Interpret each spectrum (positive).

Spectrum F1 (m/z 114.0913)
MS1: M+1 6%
114.0911 <1.000> [precursor]
97.0646 <0.024> [C6H9O+]
96.0805 <0.091> [C6H10N+]
79.0540 <0.181> [C6H7+]
72.0806 <0.024> [C4H10N+]
69.0697 <0.147> [C5H9+]
68.0493 <0.018> [C4H6N+]
67.0541 <0.028> [C5H7+]
55.0541 <0.116> [C4H7+]
55.0177 <0.040> [C3H3O+]
44.0130 <0.228> [CH2NO+]
43.0541 <0.061> [C3H7+]
42.0337 <0.032> [C2H4N+]
41.0385 <0.126> [C3H5+]
What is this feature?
Ion formula C6H12NO+; adduct and structure open. Likely class: Lactams. RT = 1.3 min CE 35.

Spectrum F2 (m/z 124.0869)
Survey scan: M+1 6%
124.0866 <1.000> [precursor]
107.0601 <0.047> [C6H7N2+]
83.0601 <0.397> [C4H7N2+]
66.0336 <0.042> [C4H4N+]
42.0337 <0.579> [C2H4N+]
Best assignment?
Ion formula C6H10N3+; adduct and structure open. RT = 1.4 min CE 35.

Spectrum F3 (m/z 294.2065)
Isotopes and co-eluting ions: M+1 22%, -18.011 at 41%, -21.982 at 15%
294.2056 <0.484> [precursor]
238.1429 <0.276> [C13H20NO3+]
221.1176 <0.415> [C13H17O3+]
193.1221 <0.725> [C12H17O2+]
182.0808 <0.298> [C9H12NO3+]
165.0543 <0.378> [C9H9O3+]
164.0703 <0.913> [C9H10NO2+]
147.1165 <0.334> [C11H15+]
133.1008 <0.258> [C10H13+]
122.0599 <0.613> [C7H8NO+]
120.0206 <0.257> [C7H4O2+•]
119.0853 <0.303> [C9H11+]
85.0283 <0.261> [C4H5O2+]
57.0697 <1.000> [C4H9+]
Identity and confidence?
C17H28NO3+; most likely C17H27NO3 as [M+H]+. No structure assigned. RT = 1.7 min CE 35.

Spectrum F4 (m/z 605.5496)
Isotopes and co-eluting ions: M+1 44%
605.5497 <1.000> [precursor]
135.1165 <0.137> [C10H15+]
123.1165 <0.119> [C9H15+]
121.1009 <0.156> [C9H13+]
109.1009 <0.286> [C8H13+]
97.1009 <0.237> [C7H13+]
95.0852 <0.555> [C7H11+]
93.0696 <0.113> [C7H9+]
85.1009 <0.191> [C6H13+]
83.0853 <0.303> [C6H11+]
81.0696 <0.417> [C6H9+]
71.0853 <0.245> [C5H11+]
69.0696 <0.309> [C5H9+]
67.0540 <0.270> [C5H7+]
What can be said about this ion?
C39H73O4+; most likely C39H74O5 as [M+H-H2O]+. No structure assigned. Likely class: Glycerolipids. RT = 1.6 min CE 35.

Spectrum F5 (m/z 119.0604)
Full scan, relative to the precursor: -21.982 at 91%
119.0601 <0.264> [precursor]
96.0441 <0.194>
91.0540 <0.152>
83.8942 <0.037>
79.0414 <1.000> [C5H5N+•]
78.0337 <0.075> [C5H4N+]
65.0384 <0.047> [C5H5+]
52.0306 <0.066>
Identity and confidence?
Best ion formula, uncertain: C7H7N2+. RT = 1.9 min CE 35.

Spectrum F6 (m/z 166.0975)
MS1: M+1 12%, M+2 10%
166.0971 <0.059> [precursor]
142.9667 <0.037>
125.0708 <0.057> [C6H9N2O+]
124.0867 <1.000> [C6H10N3+]
107.0602 <0.028>
83.9295 <0.052>
83.0602 <0.170> [C4H7N2+]
43.0177 <0.025>
42.0337 <0.106> [C2H4N+]
What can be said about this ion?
C8H12N3O+; most likely C8H11N3O as [M+H]+. No structure assigned. Likely class: Organonitrogen compounds. RT = 1.6 min CE 35.

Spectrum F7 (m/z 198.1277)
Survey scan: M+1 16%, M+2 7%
123.0802 <0.022>
91.0540 <1.000> [C7H7+]
What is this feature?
Ion formula C14H16N+; adduct and structure open. RT = 1.6 min CE 35.

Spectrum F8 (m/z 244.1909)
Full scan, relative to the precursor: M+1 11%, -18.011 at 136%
226.1798 <0.927> [C13H24NO2+]
180.1743 <0.556> [C12H22N+]
121.1009 <0.367> [C9H13+]
107.0853 <0.551> [C8H11+]
97.1009 <0.586> [C7H13+]
97.0645 <0.349> [C6H9O+]
95.0852 <0.930> [C7H11+]
93.0696 <0.447> [C7H9+]
83.0853 <0.910> [C6H11+]
81.0696 <0.949> [C6H9+]
69.0696 <0.729> [C5H9+]
67.0540 <0.451> [C5H7+]
57.0697 <0.560> [C4H9+]
55.0540 <1.000> [C4H7+]
Which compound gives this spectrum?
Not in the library, but it fragments like Brassylic acid (O=C(O)CCCCCCCCCCCC(=O)O) offset by -0.9840 = +HN -O. Ion C13H26NO3+, neutral C13H25NO3. Probably O replaced by NH (such as acid to amide); the site is not known. The link is tentative. RT = 1.8 min CE 35.

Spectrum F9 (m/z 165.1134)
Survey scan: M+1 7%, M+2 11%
165.1132 <0.221> [precursor]
148.0867 <0.141> [C8H10N3+]
124.0867 <0.049> [C6H10N3+]
124.0584 <0.043>
123.0803 <0.024>
119.0853 <0.022>
109.1007 <0.025>
95.0853 <0.021>
83.0602 <1.000> [C4H7N2+]
81.0526 <0.022>
67.0541 <0.024>
66.0336 <0.184> [C4H4N+]
43.0177 <0.056>
42.0337 <0.517> [C2H4N+]
Identity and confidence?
Ion formula C8H13N4+; adduct and structure open. RT = 1.6 min CE 35.

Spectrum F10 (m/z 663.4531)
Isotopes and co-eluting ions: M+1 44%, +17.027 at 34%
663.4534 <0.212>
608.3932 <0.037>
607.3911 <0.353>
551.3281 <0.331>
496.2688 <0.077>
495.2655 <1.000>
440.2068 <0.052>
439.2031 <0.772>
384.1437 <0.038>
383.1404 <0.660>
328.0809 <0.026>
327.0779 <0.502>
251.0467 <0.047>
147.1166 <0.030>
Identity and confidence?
Unknown. RT = 1.5 min CE 35.

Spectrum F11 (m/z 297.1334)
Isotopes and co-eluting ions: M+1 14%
151.0751 <0.028>
133.0645 <1.000> [C9H9O+]
123.0802 <0.055> [C8H11O+]
111.0437 <0.020>
107.0853 <0.044> [C8H11+]
105.0697 <0.083> [C8H9+]
83.0489 <0.026>
81.0333 <0.029>
69.0333 <0.043> [C4H5O+]
Which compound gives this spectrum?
C15H21O6+; most likely C15H20O6 as [M+H]+. No structure assigned. RT = 1.6 min CE 35.

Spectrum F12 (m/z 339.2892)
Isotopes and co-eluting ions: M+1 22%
339.2889 <0.678> [precursor]
135.1164 <0.260> [C10H15+]
121.1010 <0.279> [C9H13+]
109.1010 <0.234> [C8H13+]
97.1010 <0.471> [C7H13+]
95.0853 <0.549> [C7H11+]
93.0696 <0.272> [C7H9+]
83.0853 <0.694> [C6H11+]
81.0697 <0.497> [C6H9+]
69.0697 <1.000> [C5H9+]
67.0540 <0.435> [C5H7+]
57.0697 <0.532> [C4H9+]
57.0333 <0.353> [C3H5O+]
55.0541 <0.803> [C4H7+]
What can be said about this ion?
C21H39O3+; most likely C21H40O4 as [M+H-H2O]+. No structure assigned. Likely class: Glycerolipids. RT = 1.8 min CE 35.

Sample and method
Organism: Homo sapiens
Acquired on: Thermo Orbitrap Fusion Lumos Tribrid
Study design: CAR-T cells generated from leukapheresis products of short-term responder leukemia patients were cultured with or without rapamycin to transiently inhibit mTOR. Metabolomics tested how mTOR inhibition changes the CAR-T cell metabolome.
Run details: treatment: rapamycin (mTOR inhibitor); method: HILIC positive mode; material: CAR-T cells; health: leukemia, short-term responder to CD19 CAR T therapy; outcome: Short term responders
Dataset: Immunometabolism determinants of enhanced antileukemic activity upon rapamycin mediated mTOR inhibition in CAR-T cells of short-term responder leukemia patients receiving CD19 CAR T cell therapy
